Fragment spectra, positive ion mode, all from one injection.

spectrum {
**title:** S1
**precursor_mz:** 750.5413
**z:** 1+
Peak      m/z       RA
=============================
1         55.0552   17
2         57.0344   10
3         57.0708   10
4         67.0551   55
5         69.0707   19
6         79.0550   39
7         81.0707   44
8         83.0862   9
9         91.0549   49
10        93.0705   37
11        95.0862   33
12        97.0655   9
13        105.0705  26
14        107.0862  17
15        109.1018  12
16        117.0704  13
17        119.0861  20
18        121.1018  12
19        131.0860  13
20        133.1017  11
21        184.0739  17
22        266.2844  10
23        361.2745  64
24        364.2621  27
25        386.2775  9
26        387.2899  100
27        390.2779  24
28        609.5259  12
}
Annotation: The ion is C41H78NNaO7P+. This ion alone may not settle the call. Retention time: 3.9 min.
Peak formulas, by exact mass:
- 55.0552 C4H7+
- 57.0344 C3H5O+
- 57.0708 C4H9+
- 67.0551 C5H7+
- 69.0707 C5H9+
- 79.0550 C6H7+
- 81.0707 C6H9+
- 83.0862 C6H11+
- 91.0549 C7H7+
- 93.0705 C7H9+
- 95.0862 C7H11+
- 97.0655 C6H9O+
- 105.0705 C8H9+
- 107.0862 C8H11+
- 109.1018 C8H13+
- 117.0704 C9H9+
- 119.0861 C9H11+
- 121.1018 C9H13+
- 131.0860 C10H11+
- 133.1017 C10H13+
- 361.2745 C21H38NaO3+
- 387.2899 C23H40NaO3+

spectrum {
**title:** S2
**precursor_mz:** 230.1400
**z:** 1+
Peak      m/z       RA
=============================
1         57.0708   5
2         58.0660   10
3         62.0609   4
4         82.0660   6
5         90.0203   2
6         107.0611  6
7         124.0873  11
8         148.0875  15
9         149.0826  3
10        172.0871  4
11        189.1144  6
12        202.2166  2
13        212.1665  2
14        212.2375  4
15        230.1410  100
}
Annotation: The ion is C12H16N5+. Retention time: 4.9 min.
Peak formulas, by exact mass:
- 57.0708 C4H9+
- 58.0660 C3H8N+
- 82.0660 C5H8N+
- 107.0611 C6H7N2+
- 124.0873 C6H10N3+
- 148.0875 C8H10N3+ (C4H6N2 lost)
- 149.0826 C7H9N4+ (C5H7N lost)
- 172.0871 C10H10N3+ (C2H6N2 lost)
- 189.1144 C10H13N4+ (C2H3N lost)
- 230.1410 precursor

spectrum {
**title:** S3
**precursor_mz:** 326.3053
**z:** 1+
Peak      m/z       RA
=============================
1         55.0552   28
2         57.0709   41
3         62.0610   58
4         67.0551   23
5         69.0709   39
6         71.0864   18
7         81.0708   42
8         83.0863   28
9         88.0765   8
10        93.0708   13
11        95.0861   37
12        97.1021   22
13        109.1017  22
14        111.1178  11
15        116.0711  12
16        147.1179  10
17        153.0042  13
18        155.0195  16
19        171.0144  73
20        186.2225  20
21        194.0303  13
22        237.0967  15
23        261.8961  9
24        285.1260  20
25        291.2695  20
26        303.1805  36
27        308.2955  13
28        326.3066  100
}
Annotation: N-acylethanolamine; NAE 18:1; C20H39NO2; [M+H]+. Retention time: 3.2 min.
Peak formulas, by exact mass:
- 55.0552 C4H7+
- 57.0709 C4H9+
- 62.0610 C2H8NO+
- 67.0551 C5H7+
- 69.0709 C5H9+
- 71.0864 C5H11+
- 81.0708 C6H9+
- 83.0863 C6H11+
- 88.0765 C4H10NO+
- 93.0708 C7H9+
- 95.0861 C7H11+
- 97.1021 C7H13+
- 109.1017 C8H13+
- 111.1178 C8H15+
- 116.0711 C5H10NO2+
- 147.1179 C11H15+
- 186.2225 C12H28N+
- 291.2695 C20H35O+ (H2O + NH3 lost)
- 326.3066 precursor

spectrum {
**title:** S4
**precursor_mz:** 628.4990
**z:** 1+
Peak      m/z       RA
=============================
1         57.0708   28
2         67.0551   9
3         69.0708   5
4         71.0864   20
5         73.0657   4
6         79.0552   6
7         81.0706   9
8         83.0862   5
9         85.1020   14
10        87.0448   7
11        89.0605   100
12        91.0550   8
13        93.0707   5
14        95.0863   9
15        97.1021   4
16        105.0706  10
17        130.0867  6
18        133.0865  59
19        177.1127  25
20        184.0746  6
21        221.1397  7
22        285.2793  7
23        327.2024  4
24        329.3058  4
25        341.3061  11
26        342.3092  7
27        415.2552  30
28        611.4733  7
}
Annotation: The ion is C32H70NO10+. Likely class: Organooxygen compounds. Retention time: 3.2 min.
Peak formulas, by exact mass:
- 57.0708 C4H9+
- 67.0551 C5H7+
- 69.0708 C5H9+
- 71.0864 C5H11+
- 73.0657 C4H9O+
- 79.0552 C6H7+
- 81.0706 C6H9+
- 83.0862 C6H11+
- 85.1020 C6H13+
- 87.0448 C4H7O2+
- 89.0605 C4H9O2+
- 91.0550 C7H7+
- 93.0707 C7H9+
- 95.0863 C7H11+
- 105.0706 C8H9+
- 133.0865 C6H13O3+
- 177.1127 C8H17O4+
- 221.1397 C10H21O5+
- 341.3061 C21H41O3+
- 415.2552 C18H39O10+

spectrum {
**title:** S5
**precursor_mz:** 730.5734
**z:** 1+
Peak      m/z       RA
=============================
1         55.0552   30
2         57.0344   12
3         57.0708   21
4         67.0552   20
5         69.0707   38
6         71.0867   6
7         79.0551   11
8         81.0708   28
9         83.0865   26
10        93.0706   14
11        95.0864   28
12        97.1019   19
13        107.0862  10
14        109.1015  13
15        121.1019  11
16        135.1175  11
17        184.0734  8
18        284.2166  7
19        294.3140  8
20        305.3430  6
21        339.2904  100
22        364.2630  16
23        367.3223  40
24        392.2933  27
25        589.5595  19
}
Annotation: The ion is C41H81NO7P+. Likely class: Glycerophospholipids. Retention time: 4.9 min.
Peak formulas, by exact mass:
- 55.0552 C4H7+
- 57.0344 C3H5O+
- 57.0708 C4H9+
- 67.0552 C5H7+
- 69.0707 C5H9+
- 71.0867 C5H11+
- 79.0551 C6H7+
- 81.0708 C6H9+
- 83.0865 C6H11+
- 93.0706 C7H9+
- 95.0864 C7H11+
- 97.1019 C7H13+
- 107.0862 C8H11+
- 109.1015 C8H13+
- 121.1019 C9H13+
- 135.1175 C10H15+
- 339.2904 C21H39O3+
- 364.2630 C18H39NO4P+
- 367.3223 C23H43O3+
- 392.2933 C24H40O4+•
- 589.5595 C39H73O3+

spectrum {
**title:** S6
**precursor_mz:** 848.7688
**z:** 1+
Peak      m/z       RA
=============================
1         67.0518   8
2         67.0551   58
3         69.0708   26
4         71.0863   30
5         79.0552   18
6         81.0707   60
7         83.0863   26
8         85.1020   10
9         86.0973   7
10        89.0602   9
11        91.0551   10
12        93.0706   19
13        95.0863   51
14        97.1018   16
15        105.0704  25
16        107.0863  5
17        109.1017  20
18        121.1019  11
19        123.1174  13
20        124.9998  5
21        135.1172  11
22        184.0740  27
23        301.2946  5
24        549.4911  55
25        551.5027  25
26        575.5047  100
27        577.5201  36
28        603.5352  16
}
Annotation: [M+NH4]+ of TG 50:2, C53H98O6 (rule-based lipid annotation). Only the total of carbons and double bonds is known. Retention time: 4.4 min.
Peak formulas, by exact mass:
- 67.0551 C5H7+
- 69.0708 C5H9+
- 71.0863 C5H11+
- 79.0552 C6H7+
- 81.0707 C6H9+
- 83.0863 C6H11+
- 85.1020 C6H13+
- 91.0551 C7H7+
- 93.0706 C7H9+
- 95.0863 C7H11+
- 97.1018 C7H13+
- 105.0704 C8H9+
- 107.0863 C8H11+
- 109.1017 C8H13+
- 121.1019 C9H13+
- 123.1174 C9H15+
- 135.1172 C10H15+
- 549.4911 C35H65O4+

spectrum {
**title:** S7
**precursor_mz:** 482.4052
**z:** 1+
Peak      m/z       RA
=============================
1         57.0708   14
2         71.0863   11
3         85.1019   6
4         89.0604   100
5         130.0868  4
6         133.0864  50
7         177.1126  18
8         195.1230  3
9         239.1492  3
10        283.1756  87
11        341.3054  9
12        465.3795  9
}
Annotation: Ion C25H56NO7+, likely [M+NH4]+ of C25H52O7; structure open. Retention time: 3.2 min.
Peak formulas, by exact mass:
- 57.0708 C4H9+
- 71.0863 C5H11+
- 85.1019 C6H13+
Structure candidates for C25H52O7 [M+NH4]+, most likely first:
- CCCCCCCCCCCCCOCCOCCOCCOCCOCCOCCO 28%
- CCCCCCCCCCCC(C)OCCOCCOCCOCCOCCOCCO (in silico) 6%
- something else 66%

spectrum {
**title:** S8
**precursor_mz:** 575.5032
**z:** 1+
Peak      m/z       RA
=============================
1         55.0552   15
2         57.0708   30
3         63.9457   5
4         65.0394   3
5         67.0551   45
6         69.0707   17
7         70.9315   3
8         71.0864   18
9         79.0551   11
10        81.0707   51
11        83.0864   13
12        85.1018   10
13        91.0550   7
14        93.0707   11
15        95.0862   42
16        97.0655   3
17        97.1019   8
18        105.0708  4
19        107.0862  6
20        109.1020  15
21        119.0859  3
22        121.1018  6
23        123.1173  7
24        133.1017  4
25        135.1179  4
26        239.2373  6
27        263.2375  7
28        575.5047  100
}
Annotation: The ion is C37H67O4+. Likely class: Glycerolipids. Retention time: 3.7 min.
Peak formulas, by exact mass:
- 55.0552 C4H7+
- 57.0708 C4H9+
- 65.0394 C5H5+
- 67.0551 C5H7+
- 69.0707 C5H9+
- 71.0864 C5H11+
- 79.0551 C6H7+
- 81.0707 C6H9+
- 83.0864 C6H11+
- 85.1018 C6H13+
- 91.0550 C7H7+
- 93.0707 C7H9+
- 95.0862 C7H11+
- 97.0655 C6H9O+
- 97.1019 C7H13+
- 105.0708 C8H9+
- 107.0862 C8H11+
- 109.1020 C8H13+
- 119.0859 C9H11+
- 121.1018 C9H13+
- 123.1173 C9H15+
- 133.1017 C10H13+
- 135.1179 C10H15+
- 575.5047 precursor

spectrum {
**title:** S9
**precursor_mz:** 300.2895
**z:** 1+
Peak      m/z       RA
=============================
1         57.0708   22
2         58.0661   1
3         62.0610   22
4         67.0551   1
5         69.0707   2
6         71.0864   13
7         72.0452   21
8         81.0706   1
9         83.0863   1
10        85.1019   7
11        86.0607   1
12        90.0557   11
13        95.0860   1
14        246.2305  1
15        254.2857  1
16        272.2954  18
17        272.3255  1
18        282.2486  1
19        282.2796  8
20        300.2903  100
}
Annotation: Lipid: NAE 16:0 (C18H37NO2, [M+H]+). Retention time: 3.2 min.
Peak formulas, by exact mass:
- 57.0708 C4H9+
- 62.0610 C2H8NO+
- 67.0551 C5H7+
- 69.0707 C5H9+
- 71.0864 C5H11+
- 72.0452 C3H6NO+
- 81.0706 C6H9+
- 83.0863 C6H11+
- 85.1019 C6H13+
- 86.0607 C4H8NO+
- 90.0557 C3H8NO2+
- 95.0860 C7H11+
- 300.2903 precursor

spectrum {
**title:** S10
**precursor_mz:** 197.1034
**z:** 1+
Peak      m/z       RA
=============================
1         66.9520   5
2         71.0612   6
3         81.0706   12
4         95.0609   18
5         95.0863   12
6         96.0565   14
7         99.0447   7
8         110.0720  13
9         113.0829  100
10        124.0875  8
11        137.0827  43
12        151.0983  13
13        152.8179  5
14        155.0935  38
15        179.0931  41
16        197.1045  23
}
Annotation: Ion C8H13N4O2+, likely [M+H]+ of C8H12N4O2; structure open. Retention time: 4.6 min.
Peak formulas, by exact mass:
- 71.0612 C3H7N2+
- 81.0706 C6H9+
- 95.0609 C5H7N2+
- 96.0565 C4H6N3+
- 99.0447 C5H7O2+ (C3H6N4 lost)
- 110.0720 C5H8N3+ (C3H5NO2 lost)
- 113.0829 C4H9N4+ (C4H4O2 lost)
- 124.0875 C6H10N3+ (C2H3NO2 lost)
- 137.0827 C6H9N4+ (C2H4O2 lost)
- 151.0983 C7H11N4+ (CH2O2 lost)
- 155.0935 C6H11N4O+ (C2H2O lost)
- 179.0931 C8H11N4O+ (H2O lost)
- 197.1045 precursor

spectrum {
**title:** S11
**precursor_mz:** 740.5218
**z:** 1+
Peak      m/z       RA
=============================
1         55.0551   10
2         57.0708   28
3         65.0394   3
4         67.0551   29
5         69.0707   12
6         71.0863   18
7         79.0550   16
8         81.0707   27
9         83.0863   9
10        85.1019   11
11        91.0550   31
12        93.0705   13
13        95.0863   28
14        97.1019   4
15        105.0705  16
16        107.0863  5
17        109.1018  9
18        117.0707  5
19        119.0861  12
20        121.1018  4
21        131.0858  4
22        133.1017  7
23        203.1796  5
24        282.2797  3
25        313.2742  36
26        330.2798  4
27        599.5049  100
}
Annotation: Lipid: PE 36:4 (C41H74NO8P, [M+H]+). Sum composition; the individual chains are not resolved. Retention time: 3.8 min.
Peak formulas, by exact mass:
- 55.0551 C4H7+
- 57.0708 C4H9+
- 67.0551 C5H7+
- 69.0707 C5H9+
- 71.0863 C5H11+
- 79.0550 C6H7+
- 81.0707 C6H9+
- 83.0863 C6H11+
- 85.1019 C6H13+
- 91.0550 C7H7+
- 93.0705 C7H9+
- 95.0863 C7H11+
- 105.0705 C8H9+
- 107.0863 C8H11+
- 109.1018 C8H13+
- 117.0707 C9H9+
- 119.0861 C9H11+
- 131.0858 C10H11+
- 133.1017 C10H13+

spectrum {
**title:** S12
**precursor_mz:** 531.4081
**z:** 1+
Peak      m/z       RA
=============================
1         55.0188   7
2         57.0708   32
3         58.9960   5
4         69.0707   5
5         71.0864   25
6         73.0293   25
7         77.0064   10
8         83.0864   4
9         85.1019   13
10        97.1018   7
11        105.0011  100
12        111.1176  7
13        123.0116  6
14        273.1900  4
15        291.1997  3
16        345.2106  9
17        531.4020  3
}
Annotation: C30H58O5S, [M+H]+: CCCCCCCCCCCCOC(=O)CCSCCC(=O)OCCCCCCC(O)CCCCC or an isomer (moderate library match). Branching and double-bond position are not determined by this spectrum. Belongs to Carboxylic acids and derivatives. Retention time: 3.8 min.
Peak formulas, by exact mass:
- 71.0864 C5H11+
- 73.0293 C3H5O2+
- 77.0064 C2H5OS+
- 83.0864 C6H11+
- 85.1019 C6H13+
- 97.1018 C7H13+
- 105.0011 C3H5O2S+
- 111.1176 C8H15+
- 123.0116 C3H7O3S+
- 273.1900 C15H29O2S+
- 291.1997 C15H31O3S+
- 345.2106 C18H33O4S+

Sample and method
Species: Mus musculus
Acquired on: Q Exactive Plus
Study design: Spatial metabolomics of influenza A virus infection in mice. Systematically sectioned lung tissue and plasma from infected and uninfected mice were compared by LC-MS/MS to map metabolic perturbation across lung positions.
Sample: latitude and longitude as deposited: 35.19 N, 97.44 W; material: lung tissue; method: C8 reverse phase, positive polarity, ddMS2, Q Exactive Plus; treatment: influenza A virus infection; extract: methanol-water then dichloromethane-methanol; health: influenza
Project: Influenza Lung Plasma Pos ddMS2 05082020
